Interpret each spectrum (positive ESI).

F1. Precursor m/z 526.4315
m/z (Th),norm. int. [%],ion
85.102,14,C6H13+
87.045,4,
89.060,100,
97.102,4,C7H13+
117.091,7,C6H13O2+
133.086,43,
177.112,8,
210.934,3,
221.138,4,
271.262,5,
309.788,4,
327.202,4,
501.168,3,
509.403,4,
Likely formula C27H56O8 ([M+NH4]+, ion C27H60NO8+). It comes off at 7.9 min.
Ranked candidates for C27H56O8 [M+NH4]+: 19% CCCCCCCCCCCCCOCCOCCOCCOCCOCCOCCOCCO | 10% CCCCCCCCCCCC(C)OCCOCCOCCOCCOCCOCCOCCO (in silico) | 71% something else

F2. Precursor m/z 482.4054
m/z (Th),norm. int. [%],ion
85.102,12,C6H13+
89.060,100,
97.102,4,
133.086,42,
177.112,8,
223.063,5,
225.062,5,
227.039,3,
271.264,4,
283.050,3,
283.175,8,C12H27O7+
301.060,6,
309.790,3,
465.377,8,
Likely formula C25H52O7 ([M+NH4]+, ion C25H56NO7+). It comes off at 7.9 min.
Ranked candidates for C25H52O7 [M+NH4]+: 30% CCCCCCCCCCCCCOCCOCCOCCOCCOCCOCCO | 9% CC(C)CCCCCCCCCCOCCOCCOCCOCCOCCOCCO | 61% something else

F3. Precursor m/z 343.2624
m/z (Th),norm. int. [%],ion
95.086,43,C7H11+
105.070,11,C8H9+
107.086,34,C8H11+
109.101,84,C8H13+
119.086,22,C9H11+
121.101,50,C9H13+
133.101,17,C10H13+
157.014,11,
175.148,12,C13H19+
189.164,100,C14H21+
201.164,36,C15H21+
247.169,14,C16H23O2+ (loss of C7H12)
297.257,47,
343.263,23,C23H35O2+ precursor
The ion is C23H35O2+. It comes off at 8.1 min.

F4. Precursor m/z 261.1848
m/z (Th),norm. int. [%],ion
119.085,2,
145.101,3,
159.117,3,
173.133,5,C13H17+ (loss of C4H8O2)
215.179,100,C16H23+ (loss of CH2O2)
261.185,33,C17H25O2+ precursor
The ion is C17H25O2+. It comes off at 8.1 min.

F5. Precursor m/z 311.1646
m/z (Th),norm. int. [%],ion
109.065,2,
123.042,2,
135.044,66,C8H7O2+ methylenedioxybenzyl or methoxybenzoyl
161.096,100,C11H13O+ (piece *C(=O)c1ccc(C(C)(C)C)cc1)
177.055,9,C10H9O3+ (piece *C(=O)CC(=O)c1ccc(OC)cc1)
203.106,4,C13H15O2+ (piece *C(=O)CC(=O)c1ccc(C(C)(C)C)cc1)
255.101,4,
311.164,76,C20H23O3+ precursor
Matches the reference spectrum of Avobenzone. Formula C20H22O3, ion [M+H]+, structure c1cc(C(=O)CC(=O)c2ccc(C(C)(C)C)cc2)ccc1OC. A positional isomer or stereoisomer could give the same spectrum. It comes off at 8.4 min.

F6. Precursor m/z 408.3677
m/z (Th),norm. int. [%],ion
83.086,4,C6H11+
85.102,13,C6H13+
89.060,100,
97.101,3,
107.071,3,
133.086,36,
151.097,4,C6H15O4+
177.112,11,
195.123,24,C8H19O5+
212.906,3,
242.242,3,
250.178,4,
309.705,3,
391.340,20,
Likely formula C22H46O5 ([M+NH4]+, ion C22H50NO5+). It comes off at 8.7 min.
Ranked candidates for C22H46O5 [M+NH4]+: 56% 2-[2-[2-(2-tetradecoxyethoxy)ethoxy]ethoxy]ethanol, CCCCCCCCCCCCCCOCCOCCOCCOCCO | 44% something else

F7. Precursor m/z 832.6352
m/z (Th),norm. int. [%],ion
83.086,8,C6H11+
85.102,14,C6H13+
87.045,12,C4H7O2+
89.060,100,C4H9O2+
95.038,4,
97.101,8,C7H13+
111.117,5,C8H15+
117.091,7,C6H13O2+
133.086,37,C6H13O3+
177.112,7,C8H17O4+
213.789,4,
309.763,7,
309.795,6,
374.171,5,
Likely formula C42H86O14 ([M+NH4]+, ion C42H90NO14+). It comes off at 9.5 min.
Ranked candidates for C42H86O14 [M+NH4]+: 30% CCCCCCCCCCCCCCCCOCCOCCOCCOCCOCCOCCOCCOCCOCCOCCOCCOCCOCCO | 70% something else

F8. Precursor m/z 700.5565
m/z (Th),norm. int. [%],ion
83.086,4,C6H11+
85.102,20,C6H13+
86.068,3,
87.045,11,C4H7O2+
89.060,100,C4H9O2+
97.101,8,C7H13+
99.117,4,
117.091,8,C6H13O2+
126.024,3,
133.086,41,C6H13O3+
177.112,9,C8H17O4+
Likely formula C36H74O11 ([M+NH4]+, ion C36H78NO11+). It comes off at 9.6 min.
Ranked candidates for C36H74O11 [M+NH4]+: 50% CCCCCCCCCCCCCCCCOCCOCCOCCOCCOCCOCCOCCOCCOCCOCCO | 50% something else

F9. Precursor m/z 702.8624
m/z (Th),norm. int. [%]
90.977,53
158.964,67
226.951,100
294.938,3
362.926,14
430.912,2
No annotation. It comes off at 9.7 min.

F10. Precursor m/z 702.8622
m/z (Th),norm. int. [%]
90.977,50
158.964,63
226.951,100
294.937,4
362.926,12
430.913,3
No annotation. It comes off at 9.8 min.

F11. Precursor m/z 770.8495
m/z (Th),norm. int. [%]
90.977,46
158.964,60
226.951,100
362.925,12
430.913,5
Not annotated. It comes off at 9.9 min.

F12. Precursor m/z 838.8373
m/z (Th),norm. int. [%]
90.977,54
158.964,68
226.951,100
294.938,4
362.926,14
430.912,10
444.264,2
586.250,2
Unassigned. It comes off at 10.0 min.

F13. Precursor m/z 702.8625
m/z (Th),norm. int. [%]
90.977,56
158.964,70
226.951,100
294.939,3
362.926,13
Not annotated. It comes off at 10.1 min.

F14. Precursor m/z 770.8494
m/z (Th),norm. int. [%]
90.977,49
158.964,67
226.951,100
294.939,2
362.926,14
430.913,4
No confident match or formula. It comes off at 10.3 min.

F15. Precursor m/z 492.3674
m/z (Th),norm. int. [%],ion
93.071,10,C7H9+
107.086,9,C8H11+
117.070,50,C9H9+
119.086,13,C9H11+
125.968,3,
135.080,39,C9H11O+
145.065,47,C10H9O+
149.097,14,C10H13O+
163.076,11,C10H11O2+
177.091,73,C11H13O2+
195.101,100,C11H15O3+
292.325,3,
309.709,4,
381.326,4,
Likely formula C29H46O5 ([M+NH4]+, ion C29H50NO5+). It comes off at 10.3 min.

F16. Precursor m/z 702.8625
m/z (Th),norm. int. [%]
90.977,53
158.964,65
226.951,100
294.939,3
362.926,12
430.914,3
Not annotated. It comes off at 10.4 min.

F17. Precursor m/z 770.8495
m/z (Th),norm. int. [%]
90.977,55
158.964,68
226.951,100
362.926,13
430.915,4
No confident match or formula. It comes off at 10.4 min.

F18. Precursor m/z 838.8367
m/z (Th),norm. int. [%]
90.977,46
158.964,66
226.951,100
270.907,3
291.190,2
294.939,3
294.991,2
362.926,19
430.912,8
Unknown. It comes off at 10.6 min.

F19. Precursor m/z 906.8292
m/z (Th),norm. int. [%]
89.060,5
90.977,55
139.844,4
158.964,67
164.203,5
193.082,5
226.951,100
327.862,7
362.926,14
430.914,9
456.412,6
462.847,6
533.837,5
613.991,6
Unknown. It comes off at 10.6 min.

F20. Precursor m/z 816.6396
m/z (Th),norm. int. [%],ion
75.899,3,
85.102,13,C6H13+
87.040,3,
87.045,15,C4H7O2+
89.060,100,C4H9O2+
97.102,8,C7H13+
117.092,8,C6H13O2+
133.086,36,C6H13O3+
144.186,4,
177.112,4,C8H17O4+
274.270,4,
280.816,4,
354.800,4,
Likely formula C42H86O13 ([M+NH4]+, ion C42H90NO13+). It comes off at 10.7 min.
Ranked candidates for C42H86O13 [M+NH4]+: 30% CCCCCCCCCCCCCCCCCCOCCOCCOCCOCCOCCOCCOCCOCCOCCOCCOCCOCCO | 70% something else

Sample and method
Organism: Stachytarpheta cayennensis
MS platform: Q Exactive
This injection: method: C18 reverse phase, positive mode, Q Exactive; latitude and longitude as deposited: 21.62 N, 158.01 W; extract: methanol-water (4:1); material: plant
Study: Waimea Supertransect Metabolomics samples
